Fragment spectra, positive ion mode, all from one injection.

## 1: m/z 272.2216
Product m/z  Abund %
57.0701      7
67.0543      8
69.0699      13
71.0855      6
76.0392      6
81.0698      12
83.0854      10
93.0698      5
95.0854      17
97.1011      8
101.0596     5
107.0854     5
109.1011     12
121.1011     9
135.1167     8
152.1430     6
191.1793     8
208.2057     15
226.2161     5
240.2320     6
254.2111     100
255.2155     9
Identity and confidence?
Likely formula C15H29NO3 ([M+H]+, ion C15H30NO3+). Retention time: 5.2 min.
Fragment ions: m/z 57.0701 C4H9+; m/z 67.0543 C5H7+; m/z 69.0699 C5H9+; m/z 71.0855 C5H11+; m/z 76.0392 C2H6NO2+; m/z 81.0698 C6H9+; m/z 83.0854 C6H11+; m/z 93.0698 C7H9+; m/z 95.0854 C7H11+; m/z 97.1011 C7H13+; m/z 101.0596 C5H9O2+; m/z 107.0854 C8H11+; m/z 109.1011 C8H13+; m/z 121.1011 C9H13+; m/z 135.1167 C10H15+; m/z 152.1430 C10H18N+; m/z 191.1793 C14H23+ (CH7NO3 lost); m/z 208.2057 C14H26N+ (CH2O2 + H2O lost); m/z 226.2161 C14H28NO+ (CH2O2 lost); m/z 254.2111 C15H28NO2+ (H2O lost)
Possible structures for C15H29NO3 [M+H]+ (probability): 15-amino-15-oxopentadecanoic acid, NC(=O)CCCCCCCCCCCCCC(=O)O (in silico), p=16%; none of these, p=84%

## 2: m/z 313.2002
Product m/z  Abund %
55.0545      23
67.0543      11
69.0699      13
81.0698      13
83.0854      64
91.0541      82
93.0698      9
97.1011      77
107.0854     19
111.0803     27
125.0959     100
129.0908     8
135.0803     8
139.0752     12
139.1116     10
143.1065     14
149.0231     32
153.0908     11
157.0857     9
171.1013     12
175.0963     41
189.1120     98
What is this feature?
Best ion formula, uncertain: C17H29O5+. Retention time: 5.2 min.
Fragment ions: m/z 55.0545 C4H7+; m/z 67.0543 C5H7+; m/z 69.0699 C5H9+; m/z 81.0698 C6H9+; m/z 83.0854 C6H11+; m/z 91.0541 C7H7+; m/z 93.0698 C7H9+; m/z 97.1011 C7H13+; m/z 107.0854 C8H11+; m/z 111.0803 C7H11O+; m/z 125.0959 C8H13O+; m/z 129.0908 C7H13O2+; m/z 135.0803 C9H11O+; m/z 139.0752 C8H11O2+; m/z 139.1116 C9H15O+; m/z 143.1065 C8H15O2+; m/z 149.0231 C8H5O3+; m/z 153.0908 C9H13O2+; m/z 157.0857 C8H13O3+; m/z 171.1013 C9H15O3+; m/z 175.0963 C8H15O4+; m/z 189.1120 C9H17O4+

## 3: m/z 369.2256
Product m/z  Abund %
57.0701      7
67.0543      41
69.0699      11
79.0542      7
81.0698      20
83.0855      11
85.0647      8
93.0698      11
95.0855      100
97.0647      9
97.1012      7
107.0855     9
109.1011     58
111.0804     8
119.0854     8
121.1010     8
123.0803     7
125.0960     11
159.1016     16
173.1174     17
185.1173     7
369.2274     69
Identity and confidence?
The ion is C20H33O6+. Retention time: 5.2 min.
Fragment ions: m/z 57.0701 C4H9+; m/z 67.0543 C5H7+; m/z 69.0699 C5H9+; m/z 79.0542 C6H7+; m/z 81.0698 C6H9+; m/z 83.0855 C6H11+; m/z 85.0647 C5H9O+; m/z 93.0698 C7H9+; m/z 95.0855 C7H11+; m/z 97.0647 C6H9O+; m/z 97.1012 C7H13+; m/z 107.0855 C8H11+; m/z 109.1011 C8H13+; m/z 111.0804 C7H11O+; m/z 119.0854 C9H11+; m/z 121.1010 C9H13+; m/z 123.0803 C8H11O+; m/z 125.0960 C8H13O+; m/z 159.1016 C8H15O3+; m/z 173.1174 C9H17O3+; m/z 185.1173 C10H17O3+; m/z 369.2274 C20H33O6+ (precursor)

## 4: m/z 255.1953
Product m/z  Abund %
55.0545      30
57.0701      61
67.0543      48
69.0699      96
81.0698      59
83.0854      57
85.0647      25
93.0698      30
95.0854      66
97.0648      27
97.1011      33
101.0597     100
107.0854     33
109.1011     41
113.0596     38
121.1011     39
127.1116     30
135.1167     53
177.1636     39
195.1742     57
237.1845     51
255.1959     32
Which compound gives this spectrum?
The ion is C15H27O3+. Retention time: 5.3 min.
Fragment ions: m/z 55.0545 C4H7+; m/z 57.0701 C4H9+; m/z 67.0543 C5H7+; m/z 69.0699 C5H9+; m/z 81.0698 C6H9+; m/z 83.0854 C6H11+; m/z 85.0647 C5H9O+; m/z 93.0698 C7H9+; m/z 95.0854 C7H11+; m/z 97.0648 C6H9O+; m/z 97.1011 C7H13+; m/z 101.0597 C5H9O2+; m/z 107.0854 C8H11+; m/z 109.1011 C8H13+; m/z 113.0596 C6H9O2+; m/z 121.1011 C9H13+; m/z 127.1116 C8H15O+; m/z 135.1167 C10H15+; m/z 177.1636 C13H21+ (C2H6O3 lost); m/z 195.1742 C13H23O+ (C2H4O2 lost); m/z 237.1845 C15H25O2+ (H2O lost); m/z 255.1959 C15H27O3+ (precursor)

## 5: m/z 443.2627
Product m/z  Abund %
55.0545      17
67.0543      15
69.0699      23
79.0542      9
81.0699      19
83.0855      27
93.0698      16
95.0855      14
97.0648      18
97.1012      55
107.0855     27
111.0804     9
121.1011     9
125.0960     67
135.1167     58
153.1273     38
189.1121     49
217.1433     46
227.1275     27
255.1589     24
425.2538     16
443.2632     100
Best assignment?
The ion is C23H39O8+. Possibly formed in the source. Retention time: 5.3 min.
Fragment ions: m/z 55.0545 C4H7+; m/z 67.0543 C5H7+; m/z 69.0699 C5H9+; m/z 79.0542 C6H7+; m/z 81.0699 C6H9+; m/z 83.0855 C6H11+; m/z 93.0698 C7H9+; m/z 95.0855 C7H11+; m/z 97.0648 C6H9O+; m/z 97.1012 C7H13+; m/z 107.0855 C8H11+; m/z 111.0804 C7H11O+; m/z 121.1011 C9H13+; m/z 125.0960 C8H13O+; m/z 135.1167 C10H15+; m/z 153.1273 C10H17O+; m/z 189.1121 C9H17O4+; m/z 217.1433 C11H21O4+; m/z 227.1275 C12H19O4+; m/z 255.1589 C14H23O4+; m/z 425.2538 C23H37O7+ (H2O lost); m/z 443.2632 C23H39O8+ (precursor)

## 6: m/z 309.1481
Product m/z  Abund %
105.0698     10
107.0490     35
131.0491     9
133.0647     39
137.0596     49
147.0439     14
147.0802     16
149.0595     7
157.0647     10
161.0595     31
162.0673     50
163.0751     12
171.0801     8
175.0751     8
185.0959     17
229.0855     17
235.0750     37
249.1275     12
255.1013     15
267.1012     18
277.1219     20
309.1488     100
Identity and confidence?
The ion is C20H21O3+. Retention time: 5.3 min.
Fragment ions: m/z 105.0698 C8H9+; m/z 107.0490 C7H7O+; m/z 131.0491 C9H7O+; m/z 133.0647 C9H9O+; m/z 137.0596 C8H9O2+; m/z 147.0439 C9H7O2+; m/z 147.0802 C10H11O+; m/z 149.0595 C9H9O2+; m/z 157.0647 C11H9O+; m/z 161.0595 C10H9O2+; m/z 162.0673 C10H10O2+•; m/z 163.0751 C10H11O2+; m/z 171.0801 C12H11O+; m/z 175.0751 C11H11O2+; m/z 185.0959 C13H13O+; m/z 229.0855 C14H13O3+ (C6H8 lost); m/z 235.0750 C16H11O2+ (C4H10O lost); m/z 249.1275 C18H17O+ (C2H4O2 lost); m/z 255.1013 C16H15O3+ (C4H6 lost); m/z 267.1012 C17H15O3+ (C3H6 lost); m/z 277.1219 C19H17O2+ (CH4O lost); m/z 309.1488 C20H21O3+ (precursor)

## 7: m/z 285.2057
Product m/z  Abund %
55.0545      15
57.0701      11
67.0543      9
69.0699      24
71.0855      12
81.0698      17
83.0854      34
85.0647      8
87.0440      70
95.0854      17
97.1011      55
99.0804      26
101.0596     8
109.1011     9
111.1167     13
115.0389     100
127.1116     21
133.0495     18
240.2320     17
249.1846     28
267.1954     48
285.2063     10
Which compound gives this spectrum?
Likely formula C16H28O4 ([M+H]+, ion C16H29O4+). Retention time: 5.3 min.
Fragment ions: m/z 55.0545 C4H7+; m/z 57.0701 C4H9+; m/z 67.0543 C5H7+; m/z 69.0699 C5H9+; m/z 71.0855 C5H11+; m/z 81.0698 C6H9+; m/z 83.0854 C6H11+; m/z 85.0647 C5H9O+; m/z 87.0440 C4H7O2+; m/z 95.0854 C7H11+; m/z 97.1011 C7H13+; m/z 99.0804 C6H11O+; m/z 101.0596 C5H9O2+; m/z 109.1011 C8H13+; m/z 111.1167 C8H15+; m/z 115.0389 C5H7O3+; m/z 127.1116 C8H15O+; m/z 133.0495 C5H9O4+; m/z 249.1846 C16H25O2+ (2 H2O lost); m/z 267.1954 C16H27O3+ (H2O lost); m/z 285.2063 C16H29O4+ (precursor)

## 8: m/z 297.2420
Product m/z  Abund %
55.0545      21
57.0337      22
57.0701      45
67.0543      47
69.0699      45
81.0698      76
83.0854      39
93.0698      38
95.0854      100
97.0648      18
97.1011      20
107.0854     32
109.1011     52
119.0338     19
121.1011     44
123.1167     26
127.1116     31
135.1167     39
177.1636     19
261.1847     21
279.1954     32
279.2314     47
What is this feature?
The ion is C18H33O3+. Retention time: 5.4 min.
Fragment ions: m/z 55.0545 C4H7+; m/z 57.0337 C3H5O+; m/z 57.0701 C4H9+; m/z 67.0543 C5H7+; m/z 69.0699 C5H9+; m/z 81.0698 C6H9+; m/z 83.0854 C6H11+; m/z 93.0698 C7H9+; m/z 95.0854 C7H11+; m/z 97.0648 C6H9O+; m/z 97.1011 C7H13+; m/z 107.0854 C8H11+; m/z 109.1011 C8H13+; m/z 121.1011 C9H13+; m/z 123.1167 C9H15+; m/z 127.1116 C8H15O+; m/z 135.1167 C10H15+; m/z 177.1636 C13H21+; m/z 279.2314 C18H31O2+ (H2O lost)

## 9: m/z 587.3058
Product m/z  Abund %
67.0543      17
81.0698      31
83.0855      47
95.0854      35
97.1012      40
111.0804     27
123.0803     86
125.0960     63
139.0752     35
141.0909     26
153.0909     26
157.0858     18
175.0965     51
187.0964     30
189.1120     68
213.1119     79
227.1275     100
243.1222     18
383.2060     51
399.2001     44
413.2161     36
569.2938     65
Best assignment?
The ion is C29H47O12+. Retention time: 5.4 min.
Fragment ions: m/z 67.0543 C5H7+; m/z 81.0698 C6H9+; m/z 83.0855 C6H11+; m/z 95.0854 C7H11+; m/z 97.1012 C7H13+; m/z 111.0804 C7H11O+; m/z 123.0803 C8H11O+; m/z 125.0960 C8H13O+; m/z 139.0752 C8H11O2+; m/z 141.0909 C8H13O2+; m/z 153.0909 C9H13O2+; m/z 157.0858 C8H13O3+; m/z 175.0965 C8H15O4+; m/z 187.0964 C9H15O4+; m/z 189.1120 C9H17O4+; m/z 213.1119 C11H17O4+; m/z 227.1275 C12H19O4+; m/z 243.1222 C12H19O5+; m/z 383.2060 C20H31O7+; m/z 399.2001 C20H31O8+; m/z 413.2161 C21H33O8+; m/z 569.2938 C29H45O11+ (H2O lost)

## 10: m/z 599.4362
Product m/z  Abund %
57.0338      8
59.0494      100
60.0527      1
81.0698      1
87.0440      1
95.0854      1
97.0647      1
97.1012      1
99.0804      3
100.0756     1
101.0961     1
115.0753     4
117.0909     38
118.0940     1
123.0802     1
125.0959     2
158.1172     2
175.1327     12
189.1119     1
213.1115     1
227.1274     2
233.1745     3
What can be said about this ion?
PPG (10), C30H62O11, [M+H]+, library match (level 2). SMILES CC(O)COC(C)COC(C)COC(C)COC(C)COC(C)COC(C)COC(C)COC(C)COC(C)CO. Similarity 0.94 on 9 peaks. Retention time: 5.5 min.
Fragment ions: m/z 57.0338 C3H5O+; m/z 59.0494 C3H7O+; m/z 99.0804 C6H11O+; m/z 101.0961 C6H13O+; m/z 115.0753 C6H11O2+; m/z 117.0909 C6H13O2+; m/z 175.1327 C9H19O3+; m/z 233.1745 C12H25O4+

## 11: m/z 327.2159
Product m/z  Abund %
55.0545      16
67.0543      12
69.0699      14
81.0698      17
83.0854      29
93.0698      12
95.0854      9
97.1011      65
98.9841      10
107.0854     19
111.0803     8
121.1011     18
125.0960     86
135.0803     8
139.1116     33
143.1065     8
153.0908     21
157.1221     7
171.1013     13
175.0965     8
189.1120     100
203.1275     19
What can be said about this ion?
Best ion formula, uncertain: C18H31O5+. Retention time: 5.5 min.
Fragment ions: m/z 55.0545 C4H7+; m/z 67.0543 C5H7+; m/z 69.0699 C5H9+; m/z 81.0698 C6H9+; m/z 83.0854 C6H11+; m/z 93.0698 C7H9+; m/z 95.0854 C7H11+; m/z 97.1011 C7H13+; m/z 107.0854 C8H11+; m/z 111.0803 C7H11O+; m/z 121.1011 C9H13+; m/z 125.0960 C8H13O+; m/z 135.0803 C9H11O+; m/z 139.1116 C9H15O+; m/z 143.1065 C8H15O2+; m/z 153.0908 C9H13O2+; m/z 157.1221 C9H17O2+; m/z 171.1013 C9H15O3+; m/z 175.0965 C8H15O4+; m/z 189.1120 C9H17O4+; m/z 203.1275 C10H19O4+

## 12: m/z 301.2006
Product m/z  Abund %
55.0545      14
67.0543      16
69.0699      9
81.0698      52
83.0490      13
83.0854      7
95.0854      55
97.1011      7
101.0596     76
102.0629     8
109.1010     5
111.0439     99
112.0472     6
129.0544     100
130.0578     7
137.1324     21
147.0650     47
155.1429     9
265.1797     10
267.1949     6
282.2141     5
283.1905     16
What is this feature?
The ion is C16H29O5+. Retention time: 5.5 min.
Fragment ions: m/z 55.0545 C4H7+; m/z 67.0543 C5H7+; m/z 69.0699 C5H9+; m/z 81.0698 C6H9+; m/z 83.0490 C5H7O+; m/z 83.0854 C6H11+; m/z 95.0854 C7H11+; m/z 97.1011 C7H13+; m/z 101.0596 C5H9O2+; m/z 109.1010 C8H13+; m/z 111.0439 C6H7O2+; m/z 129.0544 C6H9O3+; m/z 137.1324 C10H17+; m/z 147.0650 C6H11O4+; m/z 155.1429 C10H19O+; m/z 265.1797 C16H25O3+ (2 H2O lost); m/z 283.1905 C16H27O4+ (H2O lost)

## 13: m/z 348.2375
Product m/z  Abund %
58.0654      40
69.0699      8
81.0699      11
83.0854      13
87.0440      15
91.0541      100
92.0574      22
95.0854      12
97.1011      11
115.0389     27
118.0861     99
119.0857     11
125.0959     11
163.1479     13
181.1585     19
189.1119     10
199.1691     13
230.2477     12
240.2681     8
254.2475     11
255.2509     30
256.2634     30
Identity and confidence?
The ion is C17H34NO6+. Retention time: 5.5 min.
Fragment ions: m/z 58.0654 C3H8N+; m/z 69.0699 C5H9+; m/z 81.0699 C6H9+; m/z 83.0854 C6H11+; m/z 87.0440 C4H7O2+; m/z 91.0541 C7H7+; m/z 95.0854 C7H11+; m/z 97.1011 C7H13+; m/z 115.0389 C5H7O3+; m/z 118.0861 C5H12NO2+; m/z 119.0857 C9H11+; m/z 125.0959 C8H13O+; m/z 163.1479 C12H19+; m/z 181.1585 C12H21O+; m/z 189.1119 C9H17O4+; m/z 199.1691 C12H23O2+; m/z 230.2477 C14H32NO+

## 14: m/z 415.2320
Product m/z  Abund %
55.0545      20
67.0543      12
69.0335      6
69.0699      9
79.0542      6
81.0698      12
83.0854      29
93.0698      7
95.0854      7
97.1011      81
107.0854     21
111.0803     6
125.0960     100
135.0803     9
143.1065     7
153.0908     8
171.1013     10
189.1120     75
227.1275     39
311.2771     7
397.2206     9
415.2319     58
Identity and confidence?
The ion is C21H35O8+. Retention time: 5.6 min.
Fragment ions: m/z 55.0545 C4H7+; m/z 67.0543 C5H7+; m/z 69.0335 C4H5O+; m/z 69.0699 C5H9+; m/z 79.0542 C6H7+; m/z 81.0698 C6H9+; m/z 83.0854 C6H11+; m/z 93.0698 C7H9+; m/z 95.0854 C7H11+; m/z 97.1011 C7H13+; m/z 107.0854 C8H11+; m/z 111.0803 C7H11O+; m/z 125.0960 C8H13O+; m/z 135.0803 C9H11O+; m/z 143.1065 C8H15O2+; m/z 153.0908 C9H13O2+; m/z 171.1013 C9H15O3+; m/z 189.1120 C9H17O4+; m/z 227.1275 C12H19O4+; m/z 397.2206 C21H33O7+ (H2O lost); m/z 415.2319 C21H35O8+ (precursor)

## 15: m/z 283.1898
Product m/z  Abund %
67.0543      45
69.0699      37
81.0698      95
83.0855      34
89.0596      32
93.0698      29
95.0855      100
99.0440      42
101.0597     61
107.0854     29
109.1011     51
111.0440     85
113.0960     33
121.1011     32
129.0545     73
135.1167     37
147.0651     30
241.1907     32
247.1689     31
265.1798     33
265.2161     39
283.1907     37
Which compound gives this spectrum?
The ion is C16H27O4+. Retention time: 5.6 min.
Fragment ions: m/z 67.0543 C5H7+; m/z 69.0699 C5H9+; m/z 81.0698 C6H9+; m/z 83.0855 C6H11+; m/z 93.0698 C7H9+; m/z 95.0855 C7H11+; m/z 99.0440 C5H7O2+; m/z 101.0597 C5H9O2+; m/z 107.0854 C8H11+; m/z 109.1011 C8H13+; m/z 111.0440 C6H7O2+; m/z 113.0960 C7H13O+; m/z 121.1011 C9H13+; m/z 129.0545 C6H9O3+; m/z 135.1167 C10H15+; m/z 147.0651 C6H11O4+; m/z 247.1689 C16H23O2+ (2 H2O lost); m/z 265.1798 C16H25O3+ (H2O lost); m/z 283.1907 C16H27O4+ (precursor)

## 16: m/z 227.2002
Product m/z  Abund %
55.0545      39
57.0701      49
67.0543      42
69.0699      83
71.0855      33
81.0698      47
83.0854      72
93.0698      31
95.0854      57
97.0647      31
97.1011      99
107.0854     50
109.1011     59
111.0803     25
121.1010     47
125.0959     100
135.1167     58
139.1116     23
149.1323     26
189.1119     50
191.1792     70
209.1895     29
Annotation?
The ion is C14H27O2+. Retention time: 5.6 min.
Fragment ions: m/z 55.0545 C4H7+; m/z 57.0701 C4H9+; m/z 67.0543 C5H7+; m/z 69.0699 C5H9+; m/z 71.0855 C5H11+; m/z 81.0698 C6H9+; m/z 83.0854 C6H11+; m/z 93.0698 C7H9+; m/z 95.0854 C7H11+; m/z 97.0647 C6H9O+; m/z 97.1011 C7H13+; m/z 107.0854 C8H11+; m/z 109.1011 C8H13+; m/z 111.0803 C7H11O+; m/z 121.1010 C9H13+; m/z 125.0959 C8H13O+; m/z 139.1116 C9H15O+ (C5H12O lost); m/z 149.1323 C11H17+ (C3H10O2 lost); m/z 191.1792 C14H23+ (2 H2O lost); m/z 209.1895 C14H25O+ (H2O lost)

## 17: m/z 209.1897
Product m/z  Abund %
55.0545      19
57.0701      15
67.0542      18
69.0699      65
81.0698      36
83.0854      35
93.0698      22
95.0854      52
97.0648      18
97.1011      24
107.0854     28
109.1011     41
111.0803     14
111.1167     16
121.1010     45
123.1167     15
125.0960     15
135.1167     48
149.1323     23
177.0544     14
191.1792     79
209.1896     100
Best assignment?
The ion is C14H25O+. Likely class: Fatty Acyls. Retention time: 5.6 min.
Fragment ions: m/z 55.0545 C4H7+; m/z 57.0701 C4H9+; m/z 67.0542 C5H7+; m/z 69.0699 C5H9+; m/z 81.0698 C6H9+; m/z 83.0854 C6H11+; m/z 93.0698 C7H9+; m/z 95.0854 C7H11+; m/z 97.0648 C6H9O+; m/z 97.1011 C7H13+; m/z 107.0854 C8H11+; m/z 109.1011 C8H13+; m/z 111.0803 C7H11O+ (C7H14 lost); m/z 111.1167 C8H15+ (C6H10O lost); m/z 121.1010 C9H13+ (C5H12O lost); m/z 123.1167 C9H15+ (C5H10O lost); m/z 125.0960 C8H13O+ (C6H12 lost); m/z 135.1167 C10H15+ (C4H10O lost); m/z 149.1323 C11H17+ (C3H8O lost); m/z 191.1792 C14H23+ (H2O lost); m/z 209.1896 C14H25O+ (precursor)

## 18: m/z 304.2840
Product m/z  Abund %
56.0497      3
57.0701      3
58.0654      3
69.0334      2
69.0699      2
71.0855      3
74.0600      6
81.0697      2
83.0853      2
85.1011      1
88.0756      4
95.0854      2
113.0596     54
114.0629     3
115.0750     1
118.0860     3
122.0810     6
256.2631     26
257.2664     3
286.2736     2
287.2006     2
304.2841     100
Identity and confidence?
The ion is C17H38NO3+. Likely class: Organonitrogen compounds. Retention time: 5.6 min.
Fragment ions: m/z 56.0497 C3H6N+; m/z 57.0701 C4H9+; m/z 58.0654 C3H8N+; m/z 71.0855 C5H11+; m/z 74.0600 C3H8NO+; m/z 88.0756 C4H10NO+; m/z 113.0596 C6H9O2+; m/z 118.0860 C5H12NO2+; m/z 122.0810 C4H12NO3+; m/z 256.2631 C16H34NO+ (CH4O2 lost); m/z 304.2841 C17H38NO3+ (precursor)

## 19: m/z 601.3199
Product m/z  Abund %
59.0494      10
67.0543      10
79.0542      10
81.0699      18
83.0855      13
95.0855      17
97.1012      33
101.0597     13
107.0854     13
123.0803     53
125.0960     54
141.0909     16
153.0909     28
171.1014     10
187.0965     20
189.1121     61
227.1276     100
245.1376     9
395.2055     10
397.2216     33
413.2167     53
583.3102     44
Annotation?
Likely formula C30H48O12 ([M+H]+, ion C30H49O12+). Retention time: 5.6 min.
Fragment ions: m/z 59.0494 C3H7O+; m/z 67.0543 C5H7+; m/z 79.0542 C6H7+; m/z 81.0699 C6H9+; m/z 83.0855 C6H11+; m/z 95.0855 C7H11+; m/z 97.1012 C7H13+; m/z 101.0597 C5H9O2+; m/z 107.0854 C8H11+; m/z 123.0803 C8H11O+; m/z 125.0960 C8H13O+; m/z 141.0909 C8H13O2+; m/z 153.0909 C9H13O2+; m/z 171.1014 C9H15O3+; m/z 187.0965 C9H15O4+; m/z 189.1121 C9H17O4+; m/z 227.1276 C12H19O4+; m/z 245.1376 C12H21O5+; m/z 395.2055 C21H31O7+; m/z 397.2216 C21H33O7+; m/z 413.2167 C21H33O8+; m/z 583.3102 C30H47O11+ (H2O lost)

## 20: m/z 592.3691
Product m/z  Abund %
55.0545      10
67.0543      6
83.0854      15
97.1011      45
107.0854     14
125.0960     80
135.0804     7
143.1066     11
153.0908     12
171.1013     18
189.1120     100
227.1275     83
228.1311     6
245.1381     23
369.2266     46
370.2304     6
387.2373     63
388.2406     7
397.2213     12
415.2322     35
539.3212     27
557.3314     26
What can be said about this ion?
Likely formula C29H50O11 ([M+NH4]+, ion C29H54NO11+). Retention time: 5.7 min.
Fragment ions: m/z 55.0545 C4H7+; m/z 67.0543 C5H7+; m/z 83.0854 C6H11+; m/z 97.1011 C7H13+; m/z 107.0854 C8H11+; m/z 125.0960 C8H13O+; m/z 135.0804 C9H11O+; m/z 143.1066 C8H15O2+; m/z 153.0908 C9H13O2+; m/z 171.1013 C9H15O3+; m/z 189.1120 C9H17O4+; m/z 227.1275 C12H19O4+; m/z 245.1381 C12H21O5+; m/z 369.2266 C20H33O6+; m/z 387.2373 C20H35O7+; m/z 415.2322 C21H35O8+; m/z 539.3212 C29H47O9+ (2 H2O + NH3 lost); m/z 557.3314 C29H49O10+ (H2O + NH3 lost)

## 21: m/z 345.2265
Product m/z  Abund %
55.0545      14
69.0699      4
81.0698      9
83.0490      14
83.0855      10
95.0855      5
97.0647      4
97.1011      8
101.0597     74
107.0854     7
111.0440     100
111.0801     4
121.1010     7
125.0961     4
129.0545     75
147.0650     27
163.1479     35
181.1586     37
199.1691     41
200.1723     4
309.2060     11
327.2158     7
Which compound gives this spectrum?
Likely formula C18H32O6 ([M+H]+, ion C18H33O6+). Retention time: 5.7 min.
Fragment ions: m/z 55.0545 C4H7+; m/z 69.0699 C5H9+; m/z 81.0698 C6H9+; m/z 83.0490 C5H7O+; m/z 83.0855 C6H11+; m/z 95.0855 C7H11+; m/z 97.0647 C6H9O+; m/z 97.1011 C7H13+; m/z 101.0597 C5H9O2+; m/z 107.0854 C8H11+; m/z 111.0440 C6H7O2+; m/z 121.1010 C9H13+; m/z 125.0961 C8H13O+; m/z 129.0545 C6H9O3+; m/z 147.0650 C6H11O4+; m/z 163.1479 C12H19+; m/z 181.1586 C12H21O+; m/z 199.1691 C12H23O2+; m/z 309.2060 C18H29O4+ (2 H2O lost); m/z 327.2158 C18H31O5+ (H2O lost)
Possible structures for C18H32O6 [M+H]+ (probability): O=C(O)CCCCCCCCCCCOC(=O)CCCCC(=O)O (in silico), p=12%; none of these, p=88%

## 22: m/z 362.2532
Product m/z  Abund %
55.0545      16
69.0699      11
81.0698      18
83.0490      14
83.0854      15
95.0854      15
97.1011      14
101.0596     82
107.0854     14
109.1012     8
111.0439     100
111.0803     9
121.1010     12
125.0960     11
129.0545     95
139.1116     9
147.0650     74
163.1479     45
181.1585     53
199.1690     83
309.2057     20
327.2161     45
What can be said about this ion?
Likely formula C18H32O6 ([M+NH4]+, ion C18H36NO6+). Retention time: 5.7 min.
Fragment ions: m/z 55.0545 C4H7+; m/z 69.0699 C5H9+; m/z 81.0698 C6H9+; m/z 83.0490 C5H7O+; m/z 83.0854 C6H11+; m/z 95.0854 C7H11+; m/z 97.1011 C7H13+; m/z 101.0596 C5H9O2+; m/z 107.0854 C8H11+; m/z 109.1012 C8H13+; m/z 111.0439 C6H7O2+; m/z 111.0803 C7H11O+; m/z 121.1010 C9H13+; m/z 125.0960 C8H13O+; m/z 129.0545 C6H9O3+; m/z 139.1116 C9H15O+; m/z 147.0650 C6H11O4+; m/z 163.1479 C12H19+; m/z 181.1585 C12H21O+; m/z 199.1690 C12H23O2+; m/z 309.2057 C18H29O4+ (2 H2O + NH3 lost); m/z 327.2161 C18H31O5+ (H2O + NH3 lost)
Possible structures for C18H32O6 [M+NH4]+ (probability): O=C(O)CCCCCCCCCCCOC(=O)CCCCC(=O)O (in silico), p=12%; none of these, p=88%

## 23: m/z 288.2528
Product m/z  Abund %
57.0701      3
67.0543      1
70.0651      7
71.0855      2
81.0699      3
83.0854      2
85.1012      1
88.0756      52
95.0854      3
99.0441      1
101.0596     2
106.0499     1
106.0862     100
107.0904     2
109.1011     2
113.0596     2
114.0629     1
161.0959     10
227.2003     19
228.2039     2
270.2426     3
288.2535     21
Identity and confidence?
[M+H]+ of Lauryl diethanolamide (C16H33NO3); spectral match. C(=O)(CCCCCCCCCCC)N(CCO)CCO The spectrum does not place double bonds or branches. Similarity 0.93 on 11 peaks. Retention time: 5.8 min.
Fragment ions: m/z 57.0701 C4H9+; m/z 67.0543 C5H7+; m/z 70.0651 C4H8N+; m/z 71.0855 C5H11+; m/z 81.0699 C6H9+; m/z 83.0854 C6H11+; m/z 85.1012 C6H13+; m/z 88.0756 C4H10NO+; m/z 95.0854 C7H11+; m/z 106.0862 C4H12NO2+; m/z 109.1011 C8H13+; m/z 227.2003 C14H27O2+ (C2H7NO lost); m/z 270.2426 C16H32NO2+ (H2O lost); m/z 288.2535 C16H34NO3+ (precursor)

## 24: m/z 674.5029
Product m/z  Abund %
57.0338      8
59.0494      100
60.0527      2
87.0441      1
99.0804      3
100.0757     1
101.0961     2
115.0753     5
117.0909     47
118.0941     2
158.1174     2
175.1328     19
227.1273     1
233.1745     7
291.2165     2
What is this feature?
PPG (11), CC(O)COC(C)COC(C)COC(C)COC(C)COC(C)COC(C)COC(C)COC(C)COC(C)COC(C)CO; C33H68O12, [M+NH4]+. No standard was run. Likely class: Organooxygen compounds. Retention time: 5.8 min.
Fragment ions: m/z 57.0338 C3H5O+; m/z 59.0494 C3H7O+; m/z 115.0753 C6H11O2+; m/z 117.0909 C6H13O2+; m/z 175.1328 C9H19O3+; m/z 233.1745 C12H25O4+
Possible structures for C33H68O12 [M+NH4]+ (probability): PPG (11), CC(O)COC(C)COC(C)COC(C)COC(C)COC(C)COC(C)COC(C)COC(C)COC(C)COC(C)CO, p=94%; none of these, p=6%

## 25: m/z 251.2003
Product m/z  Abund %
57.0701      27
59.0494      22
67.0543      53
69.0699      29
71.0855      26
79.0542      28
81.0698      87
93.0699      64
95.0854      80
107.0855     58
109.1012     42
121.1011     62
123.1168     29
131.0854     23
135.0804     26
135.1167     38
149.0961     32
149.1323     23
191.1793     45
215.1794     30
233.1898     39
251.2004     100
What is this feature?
Likely formula C16H26O2 ([M+H]+, ion C16H27O2+). Retention time: 5.8 min.
Fragment ions: m/z 57.0701 C4H9+; m/z 59.0494 C3H7O+; m/z 67.0543 C5H7+; m/z 69.0699 C5H9+; m/z 71.0855 C5H11+; m/z 79.0542 C6H7+; m/z 81.0698 C6H9+; m/z 93.0699 C7H9+; m/z 95.0854 C7H11+; m/z 107.0855 C8H11+; m/z 109.1012 C8H13+; m/z 121.1011 C9H13+; m/z 123.1168 C9H15+; m/z 131.0854 C10H11+; m/z 135.0804 C9H11O+; m/z 135.1167 C10H15+; m/z 149.0961 C10H13O+; m/z 149.1323 C11H17+; m/z 191.1793 C14H23+ (C2H4O2 lost); m/z 215.1794 C16H23+ (2 H2O lost); m/z 233.1898 C16H25O+ (H2O lost); m/z 251.2004 C16H27O2+ (precursor)

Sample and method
Source given for the study: built environment
MS platform: Q Exactive
Study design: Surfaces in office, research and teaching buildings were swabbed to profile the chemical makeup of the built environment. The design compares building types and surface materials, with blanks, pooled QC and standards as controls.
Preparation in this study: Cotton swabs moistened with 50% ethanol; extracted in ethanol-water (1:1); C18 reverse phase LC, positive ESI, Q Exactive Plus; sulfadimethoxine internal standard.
Extract: 50% ethanol
Material: metal surface swab
Method: C18 positive ESI Q Exactive Plus
Surface location: stair_handrail
Setting: office building
Dataset: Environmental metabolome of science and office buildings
